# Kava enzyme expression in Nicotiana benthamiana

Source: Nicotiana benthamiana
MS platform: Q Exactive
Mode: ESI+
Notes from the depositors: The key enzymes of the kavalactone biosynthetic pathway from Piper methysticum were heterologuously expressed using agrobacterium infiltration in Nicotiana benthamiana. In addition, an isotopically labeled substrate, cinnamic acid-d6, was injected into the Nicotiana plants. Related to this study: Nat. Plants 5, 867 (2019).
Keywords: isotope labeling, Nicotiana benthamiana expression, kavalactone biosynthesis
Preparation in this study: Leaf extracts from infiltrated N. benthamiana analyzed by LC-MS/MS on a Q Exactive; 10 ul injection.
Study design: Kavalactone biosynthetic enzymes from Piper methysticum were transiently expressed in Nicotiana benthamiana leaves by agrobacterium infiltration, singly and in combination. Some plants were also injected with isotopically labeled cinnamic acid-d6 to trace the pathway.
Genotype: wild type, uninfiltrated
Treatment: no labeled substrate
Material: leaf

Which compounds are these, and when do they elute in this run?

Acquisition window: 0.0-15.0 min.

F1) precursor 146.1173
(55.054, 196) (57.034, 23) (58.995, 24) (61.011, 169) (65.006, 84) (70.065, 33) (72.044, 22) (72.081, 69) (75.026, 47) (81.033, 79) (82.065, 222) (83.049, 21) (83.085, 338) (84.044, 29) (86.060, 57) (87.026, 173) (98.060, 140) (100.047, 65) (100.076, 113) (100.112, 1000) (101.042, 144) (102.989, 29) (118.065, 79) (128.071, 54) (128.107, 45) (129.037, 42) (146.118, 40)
The ion is C7H16NO2+. Likely class: Carboxylic acids and derivatives. RT 163 s.
Annotated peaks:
55.054 C4H7+ loss of C3H9NO2
72.081 C4H10N+ loss of C3H6O2
82.065 C5H8N+ loss of C2H8O2
83.085 C6H11+ loss of CH5NO2
86.060 C4H8NO+ loss of C3H8O
98.060 C5H8NO+ loss of C2H8O
100.076 C5H10NO+ loss of C2H6O
100.112 C6H14N+ loss of CH2O2
128.107 C7H14NO+ loss of H2O
146.118 C7H16NO2+ (precursor)

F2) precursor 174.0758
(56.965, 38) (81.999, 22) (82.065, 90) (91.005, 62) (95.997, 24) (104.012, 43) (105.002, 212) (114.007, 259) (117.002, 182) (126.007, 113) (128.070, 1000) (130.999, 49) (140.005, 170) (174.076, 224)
Ion C7H12NO4+, likely [M+H]+ of C7H11NO4; structure open. Likely class: Carboxylic acids and derivatives. RT 73 s.
Candidates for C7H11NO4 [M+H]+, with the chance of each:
2,6-Piperidinedicarboxylic acid, O=C(O)C1CCCC(C(=O)O)N1: 0.08
CC1(C(=O)O)CCC(C(=O)O)N1 (in silico): 0.04
1-methylpyrrolidine-2,5-dicarboxylic acid, CN1C(C(=O)O)CCC1C(=O)O: 0.04
none of these: 0.84
Annotated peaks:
82.065 C5H8N+ loss of C2H4O4
128.070 C6H10NO2+ loss of CH2O2
174.076 C7H12NO4+ (precursor)

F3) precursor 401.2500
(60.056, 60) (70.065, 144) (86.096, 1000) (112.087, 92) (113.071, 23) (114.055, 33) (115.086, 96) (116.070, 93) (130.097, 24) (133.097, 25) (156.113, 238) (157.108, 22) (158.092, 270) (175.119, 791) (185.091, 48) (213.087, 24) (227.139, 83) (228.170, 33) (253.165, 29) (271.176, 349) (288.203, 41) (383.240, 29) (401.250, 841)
Ion C17H33N6O5+, likely [M+H]+ of C17H32N6O5; structure open. Likely class: Polypeptides. RT 192 s.
Annotated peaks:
70.065 C4H8N+
86.096 C5H12N+
112.087 C5H10N3+
115.086 C5H11N2O+
116.070 C5H10NO2+
156.113 C7H14N3O+
158.092 C6H12N3O2+
175.119 C6H15N4O2+
185.091 C8H13N2O3+
227.139 C11H19N2O3+
271.176 C12H23N4O3+
288.203 C12H26N5O3+
401.250 C17H33N6O5+ (precursor)

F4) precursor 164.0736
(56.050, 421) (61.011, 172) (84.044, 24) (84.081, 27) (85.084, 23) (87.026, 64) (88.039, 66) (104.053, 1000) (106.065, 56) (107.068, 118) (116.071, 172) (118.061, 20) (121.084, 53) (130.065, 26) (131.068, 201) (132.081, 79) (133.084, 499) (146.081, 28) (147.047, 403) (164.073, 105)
The ion is C6H14NO2S+. Likely class: Carboxylic acids and derivatives. RT 117 s.
Annotated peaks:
56.050 C3H6N+
61.011 C2H5S+
87.026 C4H7S+ loss of C2H7NO2
88.039 C3H6NO2+ loss of C3H8S
104.053 C4H10NS+ loss of C2H4O2
116.071 C5H10NO2+ loss of CH4S
147.047 C6H11O2S+ loss of NH3
164.073 C6H14NO2S+ (precursor)

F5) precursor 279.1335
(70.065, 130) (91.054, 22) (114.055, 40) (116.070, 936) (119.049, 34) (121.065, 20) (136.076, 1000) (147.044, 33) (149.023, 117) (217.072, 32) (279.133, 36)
[M+H]+ of tyrosyl-proline (C14H18N2O4); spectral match. NC(Cc1ccc(O)cc1)C(=O)N1CCCC1C(=O)O Isomers are not excluded. RT 165 s.
Annotated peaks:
70.065 C4H8N+ pyrrolinium (proline/pyrrolidine immonium)
91.054 C7H7+ benzyl/tropylium
114.055 C5H8NO2+
116.070 C5H10NO2+
119.049 C8H7O+
121.065 C8H9O+
136.076 C8H10NO+ tyrosine immonium
147.044 C9H7O2+
279.133 C14H19N2O4+ (precursor)

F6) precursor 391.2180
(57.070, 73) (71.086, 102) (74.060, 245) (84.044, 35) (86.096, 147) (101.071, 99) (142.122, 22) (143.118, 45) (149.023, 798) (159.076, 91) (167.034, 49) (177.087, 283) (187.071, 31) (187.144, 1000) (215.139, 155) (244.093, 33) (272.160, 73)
Ion C16H31N4O7+, likely [M+H]+ of C16H30N4O7; structure open. Likely class: Polypeptides. RT 149 s.
Annotated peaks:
57.070 C4H9+
71.086 C5H11+
74.060 C3H8NO+
86.096 C5H12N+
101.071 C4H9N2O+
143.118 C7H15N2O+
149.023 C8H5O3+
159.076 C6H11N2O3+
167.034 C8H7O4+
177.087 C6H13N2O4+
187.144 C9H19N2O2+
215.139 C10H19N2O3+
272.160 C12H22N3O4+

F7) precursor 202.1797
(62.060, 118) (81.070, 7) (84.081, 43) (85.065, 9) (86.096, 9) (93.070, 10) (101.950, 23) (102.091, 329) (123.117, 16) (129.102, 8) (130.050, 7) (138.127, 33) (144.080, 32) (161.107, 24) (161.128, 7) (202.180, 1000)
C11H23NO2, [M+H]+: 4-Hydroxy-1-(2-hydroxyethyl)-2,2,6,6-tetramethylpiperidine or an isomer (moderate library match). CC1(C)CC(O)CC(C)(C)N1CCO. RT 75 s.
Annotated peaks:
62.060 C2H8NO+
81.070 C6H9+
84.081 C5H10N+
85.065 C5H9O+
102.091 C5H12NO+
123.117 C9H15+ loss of C2H9NO2
202.180 C11H24NO2+ (precursor)

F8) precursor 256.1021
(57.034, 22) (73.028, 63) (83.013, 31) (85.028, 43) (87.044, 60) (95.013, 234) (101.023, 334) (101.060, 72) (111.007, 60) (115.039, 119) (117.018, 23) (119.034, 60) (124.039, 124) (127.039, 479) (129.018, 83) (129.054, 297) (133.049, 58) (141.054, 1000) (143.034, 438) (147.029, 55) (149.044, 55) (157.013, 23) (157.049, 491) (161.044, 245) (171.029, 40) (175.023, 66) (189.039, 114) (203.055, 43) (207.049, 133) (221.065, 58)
Ion C8H18NO8+, likely [M+NH4]+ of C8H14O8; structure open. RT 86 s.
Annotated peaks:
73.028 C3H5O2+
85.028 C4H5O2+
87.044 C4H7O2+
95.013 C5H3O2+
101.023 C4H5O3+
101.060 C5H9O2+
111.007 C5H3O3+
115.039 C5H7O3+
119.034 C4H7O4+
127.039 C6H7O3+
129.018 C5H5O4+
129.054 C6H9O3+
133.049 C5H9O4+
141.054 C7H9O3+
143.034 C6H7O4+
147.029 C5H7O5+
149.044 C5H9O5+
157.049 C7H9O4+ loss of CH9NO4
161.044 C6H9O5+ loss of C2H9NO3
175.023 C6H7O6+ loss of C2H11NO2
189.039 C7H9O6+ loss of CH9NO2
203.055 C8H11O6+ loss of 2 H2O + NH3
207.049 C7H11O7+ loss of CH7NO
221.065 C8H13O7+ loss of H2O + NH3

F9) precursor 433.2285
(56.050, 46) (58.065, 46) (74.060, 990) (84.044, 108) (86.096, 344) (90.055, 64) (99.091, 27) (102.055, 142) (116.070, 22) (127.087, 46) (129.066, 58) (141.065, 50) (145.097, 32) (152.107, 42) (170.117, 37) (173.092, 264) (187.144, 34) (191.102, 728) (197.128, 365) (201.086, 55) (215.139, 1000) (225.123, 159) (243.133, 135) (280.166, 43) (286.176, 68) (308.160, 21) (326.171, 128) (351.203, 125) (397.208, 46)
Ion C18H33N4O8+, likely [M+H]+ of C18H32N4O8; structure open. RT 188 s.
Annotated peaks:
56.050 C3H6N+
58.065 C3H8N+
74.060 C3H8NO+
84.044 C4H6NO+
86.096 C5H12N+
90.055 C3H8NO2+
102.055 C4H8NO2+
127.087 C6H11N2O+
129.066 C5H9N2O2+
141.065 C6H9N2O2+
152.107 C9H14NO+
173.092 C7H13N2O3+
191.102 C7H15N2O4+
197.128 C10H17N2O2+
201.086 C8H13N2O4+
215.139 C10H19N2O3+
225.123 C11H17N2O3+
243.133 C11H19N2O4+
286.176 C13H24N3O4+
326.171 C15H24N3O5+
351.203 C17H27N4O4+ loss of CH6O4
397.208 C18H29N4O6+ loss of 2 H2O

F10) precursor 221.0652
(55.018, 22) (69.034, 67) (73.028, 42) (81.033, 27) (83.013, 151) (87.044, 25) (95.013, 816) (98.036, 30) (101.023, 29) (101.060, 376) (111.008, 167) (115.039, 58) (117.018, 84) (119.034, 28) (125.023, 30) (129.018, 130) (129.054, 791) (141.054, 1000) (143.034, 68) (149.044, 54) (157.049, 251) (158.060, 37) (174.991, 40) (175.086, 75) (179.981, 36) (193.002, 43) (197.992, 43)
Level 3: related to the [M+H]+ ion of Ascorbic acid, O=C1OC(C(O)CO)C(O)=C1O, with +C2H4O (+44.0262 Da). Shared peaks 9, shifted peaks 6. So [M+H]+ of C8H12O7. The link is tentative. RT 84 s.
Annotated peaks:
55.018 C3H3O+
69.034 C4H5O+
73.028 C3H5O2+
83.013 C4H3O2+
87.044 C4H7O2+
95.013 C5H3O2+
101.023 C4H5O3+
101.060 C5H9O2+
111.008 C5H3O3+
115.039 C5H7O3+
129.018 C5H5O4+ loss of C3H8O3
129.054 C6H9O3+ loss of C2H4O4
141.054 C7H9O3+ loss of CH4O4
157.049 C7H9O4+ loss of CH2O2 + H2O

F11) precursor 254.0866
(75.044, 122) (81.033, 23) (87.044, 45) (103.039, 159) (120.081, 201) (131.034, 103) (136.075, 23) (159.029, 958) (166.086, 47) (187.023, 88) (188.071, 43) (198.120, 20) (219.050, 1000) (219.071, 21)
Ion C8H16NO8+, likely [M+NH4]+ of C8H12O8; structure open. RT 166 s.
Candidates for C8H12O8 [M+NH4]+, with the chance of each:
COC(=O)C(O)C(O)(C(=O)OC)C(=O)OC (in silico): 0.13
COC(=O)C(O)C(O)(CC(=O)O)C(=O)OC: 0.09
none of these: 0.78
Annotated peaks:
75.044 C3H7O2+
87.044 C4H7O2+
103.039 C4H7O3+
131.034 C5H7O4+
159.029 C6H7O5+ loss of C2H9NO3
187.023 C7H7O6+ loss of CH9NO2
219.050 C8H11O7+ loss of H2O + NH3

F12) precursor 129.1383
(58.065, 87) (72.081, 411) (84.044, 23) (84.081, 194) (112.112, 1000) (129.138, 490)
The ion is C7H17N2+. Likely class: Organonitrogen compounds. RT 43 s.
Annotated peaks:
58.065 C3H8N+ loss of C4H9N
72.081 C4H10N+ loss of C3H7N
84.081 C5H10N+ loss of C2H7N
112.112 C7H14N+ loss of NH3
129.138 C7H17N2+ (precursor)

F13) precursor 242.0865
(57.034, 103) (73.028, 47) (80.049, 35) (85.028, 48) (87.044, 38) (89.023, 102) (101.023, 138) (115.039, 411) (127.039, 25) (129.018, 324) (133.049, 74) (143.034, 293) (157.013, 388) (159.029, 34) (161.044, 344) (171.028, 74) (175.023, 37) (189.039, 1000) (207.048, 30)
Ion C7H16NO8+, likely [M+NH4]+ of C7H12O8; structure open. RT 70 s.
Candidates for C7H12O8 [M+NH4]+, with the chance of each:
2,3,5-trihydroxy-4-methoxyhexanedioic acid, COC(C(O)C(=O)O)C(O)C(O)C(=O)O: 0.07
3,4,5,6-tetrahydroxy-4-methoxyoxane-2-carboxylic acid, COC1(O)C(O)C(O)OC(C(=O)O)C1O: 0.04
3,4,5,6-tetrahydroxy-3-methoxyoxane-2-carboxylic acid, COC1(O)C(C(=O)O)OC(O)C(O)C1O: 0.04
2,3,4-trihydroxy-5-methoxyhexanedioic acid, COC(C(=O)O)C(O)C(O)C(O)C(=O)O (in silico): 0.03
none of these: 0.82
Annotated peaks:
57.034 C3H5O+
73.028 C3H5O2+
85.028 C4H5O2+
89.023 C3H5O3+
101.023 C4H5O3+
115.039 C5H7O3+
129.018 C5H5O4+
133.049 C5H9O4+
143.034 C6H7O4+ loss of CH9NO4
157.013 C6H5O5+ loss of CH11NO3
161.044 C6H9O5+ loss of CH7NO3
171.028 C7H7O5+ loss of H9NO3
189.039 C7H9O6+ loss of 2 H2O + NH3

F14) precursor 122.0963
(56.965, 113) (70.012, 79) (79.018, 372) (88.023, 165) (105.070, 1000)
The ion is C8H12N+. RT 165 s.
Annotated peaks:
105.070 C8H9+ loss of NH3

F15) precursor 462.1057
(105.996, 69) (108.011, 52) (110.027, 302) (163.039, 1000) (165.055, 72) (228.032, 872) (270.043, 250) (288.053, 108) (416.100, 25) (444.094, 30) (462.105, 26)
The ion is C18H24NO11S+. RT 181 s.
Annotated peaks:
105.996 C2H4NO2S+
108.011 C2H6NO2S+
110.027 C2H8NO2S+
163.039 C9H7O3+
165.055 C9H9O3+
228.032 C9H10NO4S+
270.043 C11H12NO5S+
288.053 C11H14NO6S+
462.105 C18H24NO11S+ (precursor)

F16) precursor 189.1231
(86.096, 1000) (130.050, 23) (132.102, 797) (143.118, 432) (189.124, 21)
Ion C8H17N2O3+, likely [M+H]+ of C8H16N2O3; structure open. Likely class: Carboxylic acids and derivatives. RT 158 s.
Candidates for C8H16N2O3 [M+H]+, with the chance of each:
Gly-Ile, CCC(C)C(NC(=O)CN)C(=O)O: 0.16
Gly-Leu, CC(C)CC(NC(=O)CN)C(=O)O: 0.12
none of these: 0.72
Annotated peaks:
86.096 C5H12N+
132.102 C6H14NO2+ loss of C2H3NO
143.118 C7H15N2O+ loss of CH2O2
189.124 C8H17N2O3+ (precursor)
